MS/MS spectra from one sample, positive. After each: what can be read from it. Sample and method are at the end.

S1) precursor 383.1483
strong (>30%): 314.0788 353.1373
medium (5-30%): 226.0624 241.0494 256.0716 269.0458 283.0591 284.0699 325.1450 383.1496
Composition C22H23O6+; not identified further. Class: Tannins. Confidence 1.00. RT 246 s.
Possible structures for C22H24O7 [M+H-H2O]+ (probability): Gomisin R, COc1c2c(cc3c1-c1c(cc4c(c1OC)OCO4)C(O)C(C)C(C)C3)OCO2, p=15%; none of these, p=85%

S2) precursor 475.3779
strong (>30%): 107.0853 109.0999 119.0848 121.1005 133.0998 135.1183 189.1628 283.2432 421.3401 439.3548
Composition C30H51O4+; not identified further. Confidence 0.98. RT 227 s.

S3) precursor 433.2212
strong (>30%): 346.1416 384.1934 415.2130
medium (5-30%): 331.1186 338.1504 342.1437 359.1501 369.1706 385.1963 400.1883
Likely formula C24H32O7 ([M+H]+, ion C24H33O7+). Class: Tannins. Confidence 0.98. RT 195 s.
Possible structures for C24H32O7 [M+H]+ (probability): Schizandrin, COc1cc2c(c(OC)c1OC)-c1c(cc(OC)c(OC)c1OC)CC(C)(O)C(C)C2, p=44%; none of these, p=56%

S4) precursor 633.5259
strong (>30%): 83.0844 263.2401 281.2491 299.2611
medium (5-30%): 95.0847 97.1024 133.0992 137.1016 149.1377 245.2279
Composition C36H73O8+; not identified further. Class: Fatty Acyls. Confidence 0.99. RT 216 s.
Possible structures for C18H36O4 [2M+H]+ (probability): 9,10-Dihydroxystearic acid, CCCCCCCCC(O)C(O)CCCCCCCC(=O)O, p=30%; 9,18-dihydroxyoctadecanoic acid, O=C(O)CCCCCCCC(O)CCCCCCCCCO, p=12%; 10,18-dihydroxyoctadecanoic acid, O=C(O)CCCCCCCCC(O)CCCCCCCCO, p=10%; 8,10-dihydroxyoctadecanoic acid, CCCCCCCCC(O)CC(O)CCCCCCC(=O)O, p=4%; 8,11-dihydroxyoctadecanoic acid, CCCCCCCC(O)CCC(O)CCCCCCC(=O)O, p=4%; none of these, p=40%

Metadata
Acquired on: Maxis II HD Bruker q-TOF
Run details: material: 4-hydroxy-5-(1,2,3-trihydroxy-3-phenylpropyl)oxolan-2-one; run type: standard
Title: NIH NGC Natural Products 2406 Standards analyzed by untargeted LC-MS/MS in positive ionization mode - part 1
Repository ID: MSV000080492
